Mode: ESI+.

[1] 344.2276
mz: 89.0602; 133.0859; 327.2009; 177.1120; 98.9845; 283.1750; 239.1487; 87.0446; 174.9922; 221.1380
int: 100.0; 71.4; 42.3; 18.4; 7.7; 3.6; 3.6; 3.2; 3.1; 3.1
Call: [M+NH4]+ of C14H30O8: heptaethylene glycol, OCCOCCOCCOCCOCCOCCOCCO. Likely class: Organooxygen compounds. Estimated probability 0.96. Retention time: 2.9 min.
Chance of each structure for C14H30O8 [M+NH4]+: heptaethylene glycol, OCCOCCOCCOCCOCCOCCOCCO 0.96; not listed 0.04
Peak formulas, by exact mass: 89.0602 C4H9O2+; 133.0859 C6H13O3+; 177.1120 C8H17O4+; 327.2009 C14H31O8+

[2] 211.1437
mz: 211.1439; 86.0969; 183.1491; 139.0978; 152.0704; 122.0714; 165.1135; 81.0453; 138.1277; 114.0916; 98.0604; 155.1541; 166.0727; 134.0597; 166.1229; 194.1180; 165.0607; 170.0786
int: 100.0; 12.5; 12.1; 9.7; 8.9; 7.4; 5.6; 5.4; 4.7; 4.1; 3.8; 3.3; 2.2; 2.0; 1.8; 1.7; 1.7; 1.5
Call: Likely formula C11H18N2O2 ([M+H]+, ion C11H19N2O2+). Likely class: Carboxylic acids and derivatives. Estimated probability 0.96. Retention time: 0.9 min.
Chance of each structure for C11H18N2O2 [M+H]+: Cyclo(proline-leucine), CC(C)CC1NC(=O)C2CCCN2C1=O 0.36; not listed 0.64
Peak formulas, by exact mass: 81.0453 C4H5N2+; 86.0969 C5H12N+; 98.0604 C5H8NO+; 114.0916 C6H12NO+; 134.0597 C8H8NO+; 138.1277 C9H16N+; 152.0704 C8H10NO2+; 155.1541 C9H19N2+; 166.1229 C10H16NO+; 183.1491 C10H19N2O+; 194.1180 C11H16NO2+; 211.1439 precursor

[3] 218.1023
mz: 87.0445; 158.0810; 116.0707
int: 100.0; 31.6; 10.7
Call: Likely formula C9H15NO5 ([M+H]+, ion C9H16NO5+). Likely class: Carboxylic acids and derivatives. Estimated probability 0.97. Retention time: 2.9 min.
Chance of each structure for C9H15NO5 [M+H]+: CC(=O)OCCN1CC(O)CC1C(=O)O (in silico) 0.07; 2-[2-acetyloxyethyl(formyl)amino]ethyl acetate, CC(=O)OCCN(C=O)CCOC(C)=O 0.04; not listed 0.89
Peak formulas, by exact mass: 87.0445 C4H7O2+; 116.0707 C5H10NO2+; 158.0810 C7H12NO3+

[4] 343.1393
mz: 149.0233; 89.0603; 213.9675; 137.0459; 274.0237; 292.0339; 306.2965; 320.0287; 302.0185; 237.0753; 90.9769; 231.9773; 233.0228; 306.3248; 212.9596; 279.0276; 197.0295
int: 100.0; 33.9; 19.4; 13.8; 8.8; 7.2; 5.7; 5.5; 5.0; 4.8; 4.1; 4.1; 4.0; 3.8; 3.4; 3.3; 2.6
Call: Likely formula C16H22O8 ([M+H]+, ion C16H23O8+). Likely class: Benzene and substituted derivatives. Estimated probability 0.93. Retention time: 1.2 min.
Chance of each structure for C16H22O8 [M+H]+: bis[2-(2-hydroxyethoxy)ethyl] benzene-1,2-dicarboxylate, O=C(OCCOCCO)c1ccccc1C(=O)OCCOCCO 0.51; not listed 0.49
Peak formulas, by exact mass: 89.0603 C4H9O2+; 149.0233 C8H5O3+

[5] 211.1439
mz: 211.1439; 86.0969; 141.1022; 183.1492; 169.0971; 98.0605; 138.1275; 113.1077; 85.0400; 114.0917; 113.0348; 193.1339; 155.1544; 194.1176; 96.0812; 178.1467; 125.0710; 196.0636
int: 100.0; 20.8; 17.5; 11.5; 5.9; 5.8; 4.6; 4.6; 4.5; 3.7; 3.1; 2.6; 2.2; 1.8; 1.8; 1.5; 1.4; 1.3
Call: Likely formula C11H18N2O2 ([M+H]+, ion C11H19N2O2+). Likely class: Carboxylic acids and derivatives. Estimated probability 0.93. Retention time: 1.7 min.
Chance of each structure for C11H18N2O2 [M+H]+: Cyclo(proline-leucine), CC(C)CC1NC(=O)C2CCCN2C1=O 0.22; not listed 0.78
Peak formulas, by exact mass: 85.0400 C3H5N2O+; 86.0969 C5H12N+; 96.0812 C6H10N+; 98.0605 C5H8NO+; 113.0348 C4H5N2O2+; 113.1077 C6H13N2+; 114.0917 C6H12NO+; 125.0710 C6H9N2O+; 138.1275 C9H16N+; 141.1022 C7H13N2O+; 155.1544 C9H19N2+; 169.0971 C8H13N2O2+; 183.1492 C10H19N2O+; 193.1339 C11H17N2O+; 194.1176 C11H16NO2+; 211.1439 precursor

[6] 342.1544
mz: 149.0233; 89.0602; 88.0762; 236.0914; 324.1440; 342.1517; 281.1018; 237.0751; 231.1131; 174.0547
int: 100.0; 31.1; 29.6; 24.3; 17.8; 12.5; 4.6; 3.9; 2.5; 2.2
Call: Likely formula C16H23NO7 ([M+H]+, ion C16H24NO7+). Likely class: Benzene and substituted derivatives. Estimated probability 1.00. Retention time: 2.8 min.
Chance of each structure for C16H23NO7 [M+H]+: O=C(OCCNCCO)c1ccccc1C(=O)OCCOCCO (in silico) 0.14; O=C(OCCNCCO)c1ccc(C(=O)OCCOCCO)cc1 (in silico) 0.03; not listed 0.83
Peak formulas, by exact mass: 88.0762 C4H10NO+; 89.0602 C4H9O2+; 149.0233 C8H5O3+; 236.0914 C12H14NO4+; 281.1018 C14H17O6+; 324.1440 C16H22NO6+; 342.1517 precursor

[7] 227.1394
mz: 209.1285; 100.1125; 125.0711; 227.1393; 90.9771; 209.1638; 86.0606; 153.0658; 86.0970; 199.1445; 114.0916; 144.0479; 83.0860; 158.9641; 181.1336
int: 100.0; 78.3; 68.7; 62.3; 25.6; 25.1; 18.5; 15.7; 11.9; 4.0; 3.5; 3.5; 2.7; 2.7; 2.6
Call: Likely formula C11H18N2O3 ([M+H]+, ion C11H19N2O3+). Likely class: Carboxylic acids and derivatives. Estimated probability 0.97. Retention time: 2.5 min.
Peak formulas, by exact mass: 86.0606 C4H8NO+; 86.0970 C5H12N+; 100.1125 C6H14N+; 125.0711 C6H9N2O+; 153.0658 C7H9N2O2+; 199.1445 C10H19N2O2+; 209.1285 C11H17N2O2+; 227.1393 precursor

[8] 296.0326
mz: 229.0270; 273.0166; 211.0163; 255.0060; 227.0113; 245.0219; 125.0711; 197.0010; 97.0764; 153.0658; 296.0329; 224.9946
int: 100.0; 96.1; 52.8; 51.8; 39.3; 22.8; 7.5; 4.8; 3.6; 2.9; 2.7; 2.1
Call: No annotation. Retention time: 1.1 min.

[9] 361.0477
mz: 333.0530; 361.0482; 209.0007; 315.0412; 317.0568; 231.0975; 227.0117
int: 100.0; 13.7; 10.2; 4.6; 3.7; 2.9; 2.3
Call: No annotation. Retention time: 2.8 min.

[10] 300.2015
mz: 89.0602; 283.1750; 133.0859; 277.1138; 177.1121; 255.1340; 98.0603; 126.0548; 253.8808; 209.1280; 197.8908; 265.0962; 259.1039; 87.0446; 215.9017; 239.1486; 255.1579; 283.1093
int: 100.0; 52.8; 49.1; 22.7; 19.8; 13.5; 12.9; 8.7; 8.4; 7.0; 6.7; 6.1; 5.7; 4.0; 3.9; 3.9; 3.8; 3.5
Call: [M+NH4]+ of C12H26O7: Hexaethylene glycol, OCCOCCOCCOCCOCCOCCO. Likely class: Organooxygen compounds. Estimated probability 0.92. Retention time: 2.7 min.
Chance of each structure for C12H26O7 [M+NH4]+: Hexaethylene glycol, OCCOCCOCCOCCOCCOCCO 0.92; not listed 0.08
Peak formulas, by exact mass: 89.0602 C4H9O2+; 133.0859 C6H13O3+; 283.1750 C12H27O7+

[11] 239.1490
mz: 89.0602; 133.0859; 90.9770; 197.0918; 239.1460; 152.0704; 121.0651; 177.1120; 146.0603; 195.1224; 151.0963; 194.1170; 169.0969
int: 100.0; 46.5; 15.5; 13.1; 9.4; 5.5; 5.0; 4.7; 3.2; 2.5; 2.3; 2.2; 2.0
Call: Ion formula C10H23O6+; adduct and structure open. Likely class: Organooxygen compounds. May be an in-source fragment. Estimated probability 1.00. Retention time: 2.0 min.
Peak formulas, by exact mass: 89.0602 C4H9O2+; 121.0651 C8H9O+; 133.0859 C6H13O3+; 177.1120 C8H17O4+

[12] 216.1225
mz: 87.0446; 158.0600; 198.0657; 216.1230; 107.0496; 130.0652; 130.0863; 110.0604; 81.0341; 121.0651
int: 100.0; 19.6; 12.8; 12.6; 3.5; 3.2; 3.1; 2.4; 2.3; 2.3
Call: Ion formula C10H18NO4+; adduct and structure open. Estimated probability 0.99. Retention time: 1.2 min.
Peak formulas, by exact mass: 87.0446 C4H7O2+; 216.1230 precursor

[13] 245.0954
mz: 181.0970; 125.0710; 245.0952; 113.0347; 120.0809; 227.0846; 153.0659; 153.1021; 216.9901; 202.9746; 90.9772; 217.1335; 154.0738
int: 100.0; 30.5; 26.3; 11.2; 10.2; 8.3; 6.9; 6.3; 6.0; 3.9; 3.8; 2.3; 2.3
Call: Likely formula C10H16N2O3S ([M+H]+, ion C10H17N2O3S+). Likely class: Carboxylic acids and derivatives. Estimated probability 0.99. Retention time: 1.0 min.
Chance of each structure for C10H16N2O3S [M+H]+: Cyclo(L-Pro-OMet), C[S+]([O-])CCC1NC(=O)C2CCCN2C1=O 0.24; not listed 0.76
Peak formulas, by exact mass: 113.0347 C4H5N2O2+; 120.0809 C8H10N+; 125.0710 C6H9N2O+; 153.0659 C7H9N2O2+; 153.1021 C8H13N2O+; 181.0970 C9H13N2O2+; 227.0846 C10H15N2O2S+; 245.0952 precursor

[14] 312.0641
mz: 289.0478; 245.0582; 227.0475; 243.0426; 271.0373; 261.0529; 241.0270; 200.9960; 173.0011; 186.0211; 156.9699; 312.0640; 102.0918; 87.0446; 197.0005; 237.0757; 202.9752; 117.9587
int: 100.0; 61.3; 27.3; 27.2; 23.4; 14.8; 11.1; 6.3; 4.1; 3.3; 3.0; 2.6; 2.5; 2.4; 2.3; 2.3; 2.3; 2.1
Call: Not annotated. Retention time: 2.3 min.

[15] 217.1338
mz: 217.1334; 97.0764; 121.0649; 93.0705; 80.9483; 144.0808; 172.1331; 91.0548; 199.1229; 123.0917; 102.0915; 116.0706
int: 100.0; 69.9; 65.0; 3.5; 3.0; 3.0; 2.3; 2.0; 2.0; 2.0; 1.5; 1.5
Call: Ion formula C13H17N2O+; adduct and structure open. Estimated probability 0.98. Retention time: 2.6 min.
Peak formulas, by exact mass: 93.0705 C7H9+; 97.0764 C5H9N2+; 121.0649 C8H9O+; 144.0808 C10H10N+; 217.1334 precursor

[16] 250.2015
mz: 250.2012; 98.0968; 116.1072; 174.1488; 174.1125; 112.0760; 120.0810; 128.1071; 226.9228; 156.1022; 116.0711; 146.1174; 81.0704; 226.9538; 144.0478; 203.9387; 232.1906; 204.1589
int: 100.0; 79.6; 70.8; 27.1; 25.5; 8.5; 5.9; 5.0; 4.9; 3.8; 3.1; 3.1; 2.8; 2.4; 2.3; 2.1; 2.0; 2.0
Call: Tentative composition C12H28NO4+. Estimated probability 0.53. Retention time: 1.2 min.
Peak formulas, by exact mass: 98.0968 C6H12N+; 112.0760 C6H10NO+; 116.1072 C6H14NO+; 120.0810 C8H10N+; 128.1071 C7H14NO+; 174.1488 C9H20NO2+; 250.2012 precursor

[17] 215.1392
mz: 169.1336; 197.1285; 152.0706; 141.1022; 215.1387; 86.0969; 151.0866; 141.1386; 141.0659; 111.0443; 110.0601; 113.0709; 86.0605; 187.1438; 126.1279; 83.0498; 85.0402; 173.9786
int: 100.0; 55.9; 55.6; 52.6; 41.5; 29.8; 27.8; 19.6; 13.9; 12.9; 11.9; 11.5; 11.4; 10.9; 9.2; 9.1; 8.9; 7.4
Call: Likely formula C10H18N2O3 ([M+H]+, ion C10H19N2O3+). Estimated probability 0.98. Retention time: 1.6 min.
Chance of each structure for C10H18N2O3 [M+H]+: CC(C)CC1NC(=O)C(C(C)O)NC1=O 0.17; 3-butan-2-yl-6-(1-hydroxyethyl)piperazine-2,5-dione, CCC(C)C1NC(=O)C(C(C)O)NC1=O (in silico) 0.05; not listed 0.78
Peak formulas, by exact mass: 83.0498 C5H7O+; 85.0402 C3H5N2O+; 86.0605 C4H8NO+; 86.0969 C5H12N+; 110.0601 C6H8NO+; 111.0443 C6H7O2+; 113.0709 C5H9N2O+; 126.1279 C8H16N+; 141.0659 C6H9N2O2+; 141.1022 C7H13N2O+; 141.1386 C8H17N2+; 151.0866 C8H11N2O+; 152.0706 C8H10NO2+; 169.1336 C9H17N2O+; 187.1438 C9H19N2O2+; 197.1285 C10H17N2O2+; 215.1387 precursor

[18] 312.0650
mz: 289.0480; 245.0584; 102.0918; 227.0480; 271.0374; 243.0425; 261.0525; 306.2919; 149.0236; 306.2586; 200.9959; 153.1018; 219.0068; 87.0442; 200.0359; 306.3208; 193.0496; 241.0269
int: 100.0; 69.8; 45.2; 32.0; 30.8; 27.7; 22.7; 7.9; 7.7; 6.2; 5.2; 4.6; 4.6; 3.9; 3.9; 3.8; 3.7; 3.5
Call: No confident match or formula. Retention time: 1.9 min.

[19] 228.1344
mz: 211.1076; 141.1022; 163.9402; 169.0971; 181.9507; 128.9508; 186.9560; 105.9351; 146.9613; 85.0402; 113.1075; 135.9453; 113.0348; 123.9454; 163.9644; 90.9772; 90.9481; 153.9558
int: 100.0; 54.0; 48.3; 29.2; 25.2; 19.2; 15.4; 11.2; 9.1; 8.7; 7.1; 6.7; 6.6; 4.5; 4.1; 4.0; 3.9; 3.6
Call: Likely formula C10H17N3O3 ([M+H]+, ion C10H18N3O3+). Likely class: Carboxylic acids and derivatives. Estimated probability 0.95. Retention time: 1.7 min.
Chance of each structure for C10H17N3O3 [M+H]+: CC(C)CC1NC(=O)C(CC(N)=O)NC1=O 0.22; Cordycedipeptide A, CCC(C)C1NC(=O)C(CC(N)=O)NC1=O 0.09; not listed 0.69
Peak formulas, by exact mass: 85.0402 C3H5N2O+; 113.0348 C4H5N2O2+; 113.1075 C6H13N2+; 141.1022 C7H13N2O+; 169.0971 C8H13N2O2+; 211.1076 C10H15N2O3+

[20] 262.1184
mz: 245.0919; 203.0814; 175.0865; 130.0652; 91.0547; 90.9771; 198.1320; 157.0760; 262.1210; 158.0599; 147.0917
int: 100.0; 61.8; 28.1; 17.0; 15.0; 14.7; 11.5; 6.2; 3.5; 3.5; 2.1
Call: Ion formula C13H16N3O3+; adduct and structure open. Estimated probability 1.00. Retention time: 2.3 min.
Peak formulas, by exact mass: 91.0547 C7H7+; 130.0652 C9H8N+; 157.0760 C10H9N2+; 175.0865 C10H11N2O+; 203.0814 C11H11N2O2+; 245.0919 C13H13N2O3+; 262.1210 precursor

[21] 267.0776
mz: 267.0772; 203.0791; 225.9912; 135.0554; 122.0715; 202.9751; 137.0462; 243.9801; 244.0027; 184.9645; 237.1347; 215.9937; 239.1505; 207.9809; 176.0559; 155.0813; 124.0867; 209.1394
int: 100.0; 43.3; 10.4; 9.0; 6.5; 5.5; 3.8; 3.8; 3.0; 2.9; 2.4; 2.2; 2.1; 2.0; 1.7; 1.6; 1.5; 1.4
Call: Likely formula C10H16N2O3S ([M+Na]+, ion C10H16N2NaO3S+). Likely class: Carboxylic acids and derivatives. This ion alone may not settle the call. Estimated probability 0.93. Retention time: 1.0 min.
Peak formulas, by exact mass: 135.0554 C7H7N2O+; 203.0791 C9H12N2NaO2+; 267.0772 precursor

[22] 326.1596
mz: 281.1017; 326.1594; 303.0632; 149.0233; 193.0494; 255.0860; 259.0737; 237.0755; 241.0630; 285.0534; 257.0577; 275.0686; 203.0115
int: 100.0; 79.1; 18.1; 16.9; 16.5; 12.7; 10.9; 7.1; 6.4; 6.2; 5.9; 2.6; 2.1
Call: Ion formula C16H24NO6+; adduct and structure open. Estimated probability 0.97. Retention time: 2.9 min.
Peak formulas, by exact mass: 149.0233 C8H5O3+; 193.0494 C10H9O4+; 237.0755 C12H13O5+; 255.0860 C12H15O6+; 281.1017 C14H17O6+; 326.1594 precursor

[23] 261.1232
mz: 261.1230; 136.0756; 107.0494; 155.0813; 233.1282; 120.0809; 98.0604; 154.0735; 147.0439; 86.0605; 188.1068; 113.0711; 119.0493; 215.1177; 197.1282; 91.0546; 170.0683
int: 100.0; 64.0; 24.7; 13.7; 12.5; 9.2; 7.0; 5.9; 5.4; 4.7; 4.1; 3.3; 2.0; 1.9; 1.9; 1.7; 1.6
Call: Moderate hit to cyclo(tyrosyl-prolyl), O=C1C(Cc2ccc(O)cc2)N=C(O)C2CCCN12; C14H16N2O3 as [M+H]+. The formula is firmer than the structure. Class: Organic acids and derivatives / Carboxylic acids and derivatives. Retention time: 2.7 min.
Peak formulas, by exact mass: 98.0604 C5H8NO+; 107.0494 C7H7O+; 113.0711 C5H9N2O+; 119.0493 C8H7O+; 136.0756 C8H10NO+; 147.0439 C9H7O2+; 155.0813 C7H11N2O2+; 188.1068 C12H14NO+; 233.1282 C13H17N2O2+; 261.1230 precursor

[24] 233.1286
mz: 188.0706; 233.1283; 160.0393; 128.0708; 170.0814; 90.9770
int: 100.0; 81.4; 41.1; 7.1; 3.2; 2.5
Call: Likely formula C13H16N2O2 ([M+H]+, ion C13H17N2O2+). Estimated probability 0.86. Retention time: 1.9 min.
Chance of each structure for C13H16N2O2 [M+H]+: 2-[3-(dimethylamino)propyl]isoindole-1,3-dione, CN(C)CCCN1C(=O)c2ccccc2C1=O 0.48; 2-[3-(ethylamino)propyl]isoindole-1,3-dione, CCNCCCN1C(=O)c2ccccc2C1=O 0.09; not listed 0.43
Peak formulas, by exact mass: 128.0708 C6H10NO2+; 160.0393 C9H6NO2+; 188.0706 C11H10NO2+; 233.1283 precursor

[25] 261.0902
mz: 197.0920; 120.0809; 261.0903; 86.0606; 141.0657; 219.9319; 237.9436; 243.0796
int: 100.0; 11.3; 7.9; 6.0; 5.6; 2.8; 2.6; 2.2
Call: Likely formula C10H16N2O4S ([M+H]+, ion C10H17N2O4S+). Likely class: Carboxylic acids and derivatives. Estimated probability 1.00. Retention time: 0.9 min.
Peak formulas, by exact mass: 86.0606 C4H8NO+; 120.0809 C8H10N+; 141.0657 C6H9N2O2+; 197.0920 C9H13N2O3+; 261.0903 precursor

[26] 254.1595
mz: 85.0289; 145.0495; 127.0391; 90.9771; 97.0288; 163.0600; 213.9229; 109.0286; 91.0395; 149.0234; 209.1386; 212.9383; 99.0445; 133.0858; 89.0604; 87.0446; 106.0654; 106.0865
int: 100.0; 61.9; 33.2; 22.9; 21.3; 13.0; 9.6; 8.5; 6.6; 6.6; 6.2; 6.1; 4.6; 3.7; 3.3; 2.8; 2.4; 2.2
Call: Likely formula C10H20O6 ([M+NH4]+, ion C10H24NO6+). Estimated probability 0.96. Retention time: 2.2 min.
Chance of each structure for C10H20O6 [M+NH4]+: Butyl-a-glucopyranoside, CCCCOC1OC(CO)C(O)C(O)C1O 0.15; 2-butan-2-yloxy-6-(hydroxymethyl)oxane-3,4,5-triol, CCC(C)OC1OC(CO)C(O)C(O)C1O 0.09; 2-(hydroxymethyl)-6-(2-methylpropoxy)oxane-3,4,5-triol, CC(C)COC1OC(CO)C(O)C(O)C1O 0.07; n-butyl-beta-d-fructopyranoside, CCCCOC1(CO)OCC(O)C(O)C1O 0.03; not listed 0.66
Peak formulas, by exact mass: 85.0289 C4H5O2+; 91.0395 C3H7O3+; 97.0288 C5H5O2+; 99.0445 C5H7O2+; 109.0286 C6H5O2+; 127.0391 C6H7O3+; 209.1386 C9H21O5+

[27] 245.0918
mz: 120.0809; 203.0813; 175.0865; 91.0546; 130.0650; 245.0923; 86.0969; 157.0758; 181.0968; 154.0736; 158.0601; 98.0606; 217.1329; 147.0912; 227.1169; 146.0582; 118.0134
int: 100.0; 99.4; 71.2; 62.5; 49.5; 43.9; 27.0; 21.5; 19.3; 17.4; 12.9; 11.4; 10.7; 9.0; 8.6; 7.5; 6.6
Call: Tentative composition C13H13N2O3+. Estimated probability 0.86. Retention time: 2.4 min.
Chance of each structure: O=C(O)CC1NC(=O)C(Cc2ccccc2)NC1=O as [M+H-H2O]+ 0.25; 1-acetyl-3-benzylidenepiperazine-2,5-dione, CC(=O)N1CC(=O)NC(=Cc2ccccc2)C1=O as [M+H]+ 0.04; not listed 0.71
Peak formulas, by exact mass: 91.0546 C7H7+; 98.0606 C5H8NO+; 120.0809 C8H10N+; 130.0650 C9H8N+; 147.0912 C9H11N2+; 154.0736 C7H10N2O2+•; 157.0758 C10H9N2+; 158.0601 C10H8NO+; 175.0865 C10H11N2O+; 203.0813 C11H11N2O2+; 245.0923 precursor

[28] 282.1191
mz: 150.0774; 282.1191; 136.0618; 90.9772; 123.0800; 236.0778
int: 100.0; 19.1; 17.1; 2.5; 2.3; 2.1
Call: Ion formula C11H16N5O4+; adduct and structure open. Estimated probability 0.98. Retention time: 1.2 min.
Peak formulas, by exact mass: 136.0618 C5H6N5+; 150.0774 C6H8N5+; 282.1191 precursor

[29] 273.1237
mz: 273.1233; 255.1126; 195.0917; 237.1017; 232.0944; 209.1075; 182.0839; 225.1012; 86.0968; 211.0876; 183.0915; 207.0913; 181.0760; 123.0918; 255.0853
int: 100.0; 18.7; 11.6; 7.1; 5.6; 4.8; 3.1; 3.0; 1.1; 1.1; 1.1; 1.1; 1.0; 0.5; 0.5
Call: Likely formula C15H16N2O3 ([M+H]+, ion C15H17N2O3+). Likely class: Harmala alkaloids. Estimated probability 0.98. Retention time: 2.7 min.
Chance of each structure for C15H16N2O3 [M+H]+: OCC(O)C(O)Cc1nccc2c1[nH]c1ccccc12 (in silico) 0.19; 4-(9H-Pyrido[3,4-b]indol-1-yl)-1,2,4-butanetriol, OCC(O)CC(O)c1nccc2c1[nH]c1ccccc12 0.04; not listed 0.77
Peak formulas, by exact mass: 86.0968 C5H12N+; 181.0760 C12H9N2+; 182.0839 C12H10N2+•; 183.0915 C12H11N2+; 195.0917 C13H11N2+; 207.0913 C14H11N2+; 209.1075 C14H13N2+; 211.0876 C13H11N2O+; 255.1126 C15H15N2O2+; 273.1233 precursor

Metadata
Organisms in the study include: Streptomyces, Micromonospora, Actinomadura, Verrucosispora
Mass spectrometer: Q Exactive
This injection: extract: ethyl acetate; medium: medium A1; strain: PTE-011; time: 7 days; material: bacterial culture crude extract; method: Q Exactive, C18, positive mode
Project: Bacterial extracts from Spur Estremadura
